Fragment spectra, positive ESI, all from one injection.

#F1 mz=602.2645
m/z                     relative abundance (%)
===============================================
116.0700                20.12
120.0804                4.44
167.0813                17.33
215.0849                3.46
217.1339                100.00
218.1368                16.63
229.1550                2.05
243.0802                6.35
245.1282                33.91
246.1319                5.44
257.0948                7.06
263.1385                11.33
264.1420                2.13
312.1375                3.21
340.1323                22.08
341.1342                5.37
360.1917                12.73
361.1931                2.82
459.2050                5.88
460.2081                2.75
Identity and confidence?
C29H40N5O7S+; most likely C29H39N5O7S as [M+H]+. No structure assigned. Eluted at 4.1 min.
Chance of each structure for C29H39N5O7S [M+H]+: CSCCC(NC(=O)C1CCC(=O)N1)C(=O)N1CCCC1C(=O)NC(Cc1ccccc1)C(=O)N1CCCC1C(=O)O (in silico), p=22%; other, p=78%
Peak assignments: m/z 263.1385 C14H19N2O3+; m/z 245.1282 C14H17N2O2+; m/z 217.1339 C13H17N2O+; m/z 167.0813 C8H11N2O2+; m/z 120.0804 C8H10N+; m/z 116.0700 C5H10NO2+

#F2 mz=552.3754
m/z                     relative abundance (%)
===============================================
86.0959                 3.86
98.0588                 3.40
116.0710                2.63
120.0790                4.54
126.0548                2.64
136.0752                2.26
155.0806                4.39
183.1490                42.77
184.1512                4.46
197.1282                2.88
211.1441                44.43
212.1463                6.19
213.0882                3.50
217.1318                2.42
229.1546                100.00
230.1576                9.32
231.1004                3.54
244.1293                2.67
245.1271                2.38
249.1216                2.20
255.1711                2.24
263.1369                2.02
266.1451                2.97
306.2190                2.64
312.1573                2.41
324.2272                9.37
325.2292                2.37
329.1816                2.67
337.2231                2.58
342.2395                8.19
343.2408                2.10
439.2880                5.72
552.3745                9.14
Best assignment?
C28H50N5O6+; most likely C28H49N5O6 as [M+H]+. No structure assigned. Eluted at 4.1 min.
Chance of each structure for C28H49N5O6 [M+H]+: CC(C)CC(N)C(=O)N1CCCC1C(=O)NC(CC(C)C)C(=O)N1CCCC1C(=O)NC(CC(C)C)C(=O)O, p=33%; CCC(C)C(N)C(=O)N1CCCC1C(=O)NC(C(=O)N1CCCC1C(=O)NC(C(=O)O)C(C)CC)C(C)CC (in silico), p=10%; other, p=57%
Peak assignments: m/z 552.3745 C28H50N5O6+ precursor; m/z 439.2880 C22H39N4O5+; m/z 229.1546 C11H21N2O3+; m/z 211.1441 C11H19N2O2+; m/z 183.1490 C10H19N2O+; m/z 155.0806 C7H11N2O2+

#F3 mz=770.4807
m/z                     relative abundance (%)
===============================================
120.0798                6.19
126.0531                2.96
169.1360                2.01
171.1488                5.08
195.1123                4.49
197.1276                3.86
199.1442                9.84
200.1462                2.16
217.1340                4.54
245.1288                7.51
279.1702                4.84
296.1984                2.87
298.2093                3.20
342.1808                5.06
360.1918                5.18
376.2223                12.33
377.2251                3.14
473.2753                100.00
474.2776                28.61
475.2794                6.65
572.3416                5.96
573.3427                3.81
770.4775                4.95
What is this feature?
C40H64N7O8+; most likely C40H63N7O8 as [M+H]+. No structure assigned. Eluted at 4.3 min.
Chance of each structure for C40H63N7O8 [M+H]+: CC(C)CC(NC(=O)C(Cc1ccccc1)NC(=O)C1CCCN1C(=O)C1CCCN1C(=O)C(NC(=O)C(NC(=O)C(N)C(C)C)C(C)C)C(C)C)C(=O)O (in silico), p=15%; other, p=85%
Peak assignments: m/z 770.4775 C40H64N7O8+ precursor; m/z 279.1702 C15H23N2O3+; m/z 245.1288 C14H17N2O2+; m/z 217.1340 C13H17N2O+; m/z 199.1442 C10H19N2O2+; m/z 195.1123 C10H15N2O2+; m/z 171.1488 C9H19N2O+; m/z 120.0798 C8H10N+

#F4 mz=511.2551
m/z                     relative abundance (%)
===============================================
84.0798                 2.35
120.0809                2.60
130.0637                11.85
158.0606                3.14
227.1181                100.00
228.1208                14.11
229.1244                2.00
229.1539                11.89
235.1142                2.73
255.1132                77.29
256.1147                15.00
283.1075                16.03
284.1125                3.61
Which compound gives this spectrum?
C27H35N4O6+; most likely C27H34N4O6 as [M+H]+. No structure assigned. Eluted at 4.5 min.
Peak assignments: m/z 283.1075 C16H15N2O3+; m/z 255.1132 C15H15N2O2+; m/z 229.1539 C11H21N2O3+; m/z 227.1181 C14H15N2O+; m/z 130.0637 C9H8N+

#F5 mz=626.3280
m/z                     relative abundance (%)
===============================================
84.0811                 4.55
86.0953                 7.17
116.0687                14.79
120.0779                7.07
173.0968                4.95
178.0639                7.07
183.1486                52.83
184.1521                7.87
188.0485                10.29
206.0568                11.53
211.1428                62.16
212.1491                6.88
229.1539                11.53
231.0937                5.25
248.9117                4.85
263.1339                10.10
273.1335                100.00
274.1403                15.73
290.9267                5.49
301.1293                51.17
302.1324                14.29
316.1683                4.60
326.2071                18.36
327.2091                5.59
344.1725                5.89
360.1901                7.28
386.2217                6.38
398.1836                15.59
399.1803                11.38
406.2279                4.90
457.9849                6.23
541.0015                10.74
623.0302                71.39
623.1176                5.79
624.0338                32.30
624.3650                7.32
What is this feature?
C31H44N7O7+; most likely C31H43N7O7 as [M+H]+. No structure assigned. Eluted at 4.8 min.
Peak assignments: m/z 398.1836 C20H24N5O4+; m/z 263.1339 C9H19N4O5+; m/z 229.1539 C11H21N2O3+; m/z 206.0568 C9H8N3O3+; m/z 183.1486 C10H19N2O+; m/z 178.0639 C13H8N+; m/z 173.0968 C12H13O+; m/z 120.0779 C3H10N3O2+; m/z 86.0953 C5H12N+; m/z 84.0811 C5H10N+

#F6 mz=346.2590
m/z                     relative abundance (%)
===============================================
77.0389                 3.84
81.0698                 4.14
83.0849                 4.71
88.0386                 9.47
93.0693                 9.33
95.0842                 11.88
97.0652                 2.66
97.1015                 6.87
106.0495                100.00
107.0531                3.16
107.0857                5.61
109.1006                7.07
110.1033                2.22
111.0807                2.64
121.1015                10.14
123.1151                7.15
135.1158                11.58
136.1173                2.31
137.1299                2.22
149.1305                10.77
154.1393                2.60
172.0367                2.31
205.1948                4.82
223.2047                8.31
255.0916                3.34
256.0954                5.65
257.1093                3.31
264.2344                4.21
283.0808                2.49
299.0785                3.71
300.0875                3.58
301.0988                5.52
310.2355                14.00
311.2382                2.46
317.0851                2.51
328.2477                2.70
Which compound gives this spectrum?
C18H36NO5+; most likely C18H35NO5 as [M+H]+. No structure assigned. Likely class: Carboxylic acids and derivatives. Eluted at 5.2 min.
Peak assignments: m/z 310.2355 C18H32NO3+ loss of 2 H2O; m/z 264.2344 C17H30NO+ loss of CH6O4; m/z 223.2047 C15H27O+; m/z 205.1948 C15H25+; m/z 135.1158 C10H15+; m/z 123.1151 C9H15+; m/z 121.1015 C9H13+; m/z 109.1006 C8H13+; m/z 107.0857 C8H11+; m/z 106.0495 C3H8NO3+; m/z 97.1015 C7H13+; m/z 95.0842 C7H11+; m/z 93.0693 C7H9+; m/z 88.0386 C3H6NO2+; m/z 83.0849 C6H11+; m/z 81.0698 C6H9+

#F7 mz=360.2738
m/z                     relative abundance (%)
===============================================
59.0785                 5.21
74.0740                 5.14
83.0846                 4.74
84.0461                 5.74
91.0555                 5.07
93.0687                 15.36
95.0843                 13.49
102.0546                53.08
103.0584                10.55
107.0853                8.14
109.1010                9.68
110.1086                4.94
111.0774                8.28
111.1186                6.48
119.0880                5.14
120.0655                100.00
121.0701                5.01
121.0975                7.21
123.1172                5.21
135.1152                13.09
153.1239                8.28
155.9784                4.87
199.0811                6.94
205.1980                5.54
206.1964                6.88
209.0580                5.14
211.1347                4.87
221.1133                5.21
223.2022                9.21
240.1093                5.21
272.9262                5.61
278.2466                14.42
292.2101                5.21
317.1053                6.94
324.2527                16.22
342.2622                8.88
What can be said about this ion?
Ion formula C19H38NO5+; adduct and structure open. Likely class: Carboxylic acids and derivatives. Eluted at 5.2 min.
Peak assignments: m/z 342.2622 C19H36NO4+ loss of H2O; m/z 324.2527 C19H34NO3+ loss of 2 H2O; m/z 292.2101 C14H30NO5+ loss of C5H8; m/z 278.2466 C18H32NO+ loss of CH6O4; m/z 135.1152 C10H15+; m/z 123.1172 C9H15+; m/z 120.0655 C4H10NO3+; m/z 111.1186 C8H15+; m/z 109.1010 C8H13+; m/z 107.0853 C8H11+; m/z 102.0546 C4H8NO2+; m/z 95.0843 C7H11+; m/z 93.0687 C7H9+; m/z 91.0555 C7H7+; m/z 84.0461 C4H6NO+; m/z 83.0846 C6H11+

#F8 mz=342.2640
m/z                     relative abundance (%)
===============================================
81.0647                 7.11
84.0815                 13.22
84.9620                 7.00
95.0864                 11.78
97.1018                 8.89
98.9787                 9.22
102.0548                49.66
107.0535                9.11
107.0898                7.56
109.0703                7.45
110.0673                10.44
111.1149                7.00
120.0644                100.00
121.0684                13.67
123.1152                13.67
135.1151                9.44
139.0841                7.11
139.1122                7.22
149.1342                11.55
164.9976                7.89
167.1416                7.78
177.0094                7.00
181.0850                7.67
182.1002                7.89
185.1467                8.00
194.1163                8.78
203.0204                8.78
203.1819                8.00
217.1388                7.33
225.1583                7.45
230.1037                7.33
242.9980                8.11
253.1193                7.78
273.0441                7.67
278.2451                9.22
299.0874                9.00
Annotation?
Ion formula C19H36NO4+; adduct and structure open. Likely class: Carboxylic acids and derivatives. Eluted at 5.4 min.
Peak assignments: m/z 278.2451 C18H32NO+ loss of CH2O2 + H2O; m/z 181.0850 C10H13O3+; m/z 167.1416 C11H19O+; m/z 149.1342 C11H17+; m/z 139.1122 C9H15O+; m/z 135.1151 C10H15+; m/z 123.1152 C9H15+; m/z 120.0644 C4H10NO3+; m/z 102.0548 C4H8NO2+; m/z 97.1018 C7H13+; m/z 95.0864 C7H11+; m/z 84.0815 C5H10N+

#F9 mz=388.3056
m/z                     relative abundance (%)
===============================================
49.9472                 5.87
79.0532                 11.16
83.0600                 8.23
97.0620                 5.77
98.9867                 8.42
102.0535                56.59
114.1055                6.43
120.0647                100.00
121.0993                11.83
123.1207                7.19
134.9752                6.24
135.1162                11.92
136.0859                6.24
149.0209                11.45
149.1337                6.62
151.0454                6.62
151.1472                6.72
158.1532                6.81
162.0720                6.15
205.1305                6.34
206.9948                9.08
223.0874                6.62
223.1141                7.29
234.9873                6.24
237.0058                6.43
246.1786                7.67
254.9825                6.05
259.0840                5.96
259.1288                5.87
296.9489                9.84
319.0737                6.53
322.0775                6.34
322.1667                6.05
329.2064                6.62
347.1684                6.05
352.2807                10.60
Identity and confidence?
Ion formula C21H42NO5+; adduct and structure open. Likely class: Carboxylic acids and derivatives. Eluted at 6.0 min.
Peak assignments: m/z 352.2807 C21H38NO3+ loss of 2 H2O; m/z 158.1532 C9H20NO+; m/z 151.1472 C11H19+; m/z 149.1337 C11H17+; m/z 135.1162 C10H15+; m/z 120.0647 C4H10NO3+; m/z 102.0535 C4H8NO2+; m/z 79.0532 C6H7+

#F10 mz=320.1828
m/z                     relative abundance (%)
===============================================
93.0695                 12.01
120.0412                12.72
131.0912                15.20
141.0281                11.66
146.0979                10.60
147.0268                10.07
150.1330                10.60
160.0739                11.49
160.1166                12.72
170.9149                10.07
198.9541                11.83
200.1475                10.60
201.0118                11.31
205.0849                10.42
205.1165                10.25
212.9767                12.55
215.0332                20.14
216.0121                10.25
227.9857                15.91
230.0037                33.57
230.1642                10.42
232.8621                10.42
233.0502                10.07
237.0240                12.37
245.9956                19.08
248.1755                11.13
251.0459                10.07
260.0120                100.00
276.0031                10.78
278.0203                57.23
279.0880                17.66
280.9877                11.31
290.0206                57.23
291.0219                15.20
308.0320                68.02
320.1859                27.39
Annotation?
Unknown. Eluted at 6.3 min.

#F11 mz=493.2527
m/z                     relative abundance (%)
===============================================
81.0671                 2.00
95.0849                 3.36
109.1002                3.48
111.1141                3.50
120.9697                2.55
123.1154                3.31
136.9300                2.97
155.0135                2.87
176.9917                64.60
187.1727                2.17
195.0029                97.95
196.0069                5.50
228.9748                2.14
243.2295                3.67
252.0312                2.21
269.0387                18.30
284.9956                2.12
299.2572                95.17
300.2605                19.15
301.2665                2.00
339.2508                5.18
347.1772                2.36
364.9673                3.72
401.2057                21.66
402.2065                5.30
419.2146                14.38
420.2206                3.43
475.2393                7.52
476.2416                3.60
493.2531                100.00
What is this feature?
Lipid LPG 15:0 (C21H43O9P, [M+Na]+); chains and positions are not fixed. Eluted at 6.4 min.
Peak assignments: m/z 493.2531 C21H43NaO9P+ precursor; m/z 475.2393 C21H41NaO8P+ loss of H2O; m/z 419.2146 C18H37NaO7P+ loss of C3H6O2; m/z 299.2572 C18H35O3+; m/z 195.0029 C3H9NaO6P+; m/z 176.9917 C3H7NaO5P+

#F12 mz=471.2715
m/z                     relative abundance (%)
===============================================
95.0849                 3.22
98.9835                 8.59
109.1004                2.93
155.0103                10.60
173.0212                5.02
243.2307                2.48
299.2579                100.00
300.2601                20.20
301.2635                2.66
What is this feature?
Lipid LPG 15:0 (C21H43O9P, [M+H]+); chains and positions are not fixed. Eluted at 6.5 min.
Peak assignments: m/z 299.2579 C18H35O3+; m/z 173.0212 C3H10O6P+; m/z 155.0103 C3H8O5P+; m/z 98.9835 H4O4P+

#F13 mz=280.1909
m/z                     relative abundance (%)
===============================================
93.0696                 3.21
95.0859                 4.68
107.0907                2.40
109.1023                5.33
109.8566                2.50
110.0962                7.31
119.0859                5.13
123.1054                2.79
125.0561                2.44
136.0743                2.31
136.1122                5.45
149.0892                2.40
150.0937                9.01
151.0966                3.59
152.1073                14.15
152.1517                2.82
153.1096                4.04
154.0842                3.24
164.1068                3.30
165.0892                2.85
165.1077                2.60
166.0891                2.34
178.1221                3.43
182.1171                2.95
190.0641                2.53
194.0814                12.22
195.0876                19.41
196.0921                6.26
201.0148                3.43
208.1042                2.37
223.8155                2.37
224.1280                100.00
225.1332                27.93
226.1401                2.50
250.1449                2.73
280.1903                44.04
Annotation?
C16H26NO3+; most likely C16H25NO3 as [M+H]+. No structure assigned. Eluted at 6.6 min.
Peak assignments: m/z 280.1903 C16H26NO3+ precursor; m/z 224.1280 C12H18NO3+ loss of C4H8; m/z 194.0814 C10H12NO3+ loss of C6H14; m/z 152.1073 C9H14NO+; m/z 136.1122 C9H14N+; m/z 119.0859 C9H11+; m/z 110.0962 C7H12N+; m/z 109.1023 C8H13+; m/z 95.0859 C7H11+

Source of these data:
Source given for the study: environmental samples
Instrument: maXis
Preparation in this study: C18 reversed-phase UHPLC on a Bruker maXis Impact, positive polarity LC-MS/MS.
Material: bacterial isolate
Setting: cave
Dataset: Cave Bacteria Metabolic Profiling
Tags: Cave Bacteria
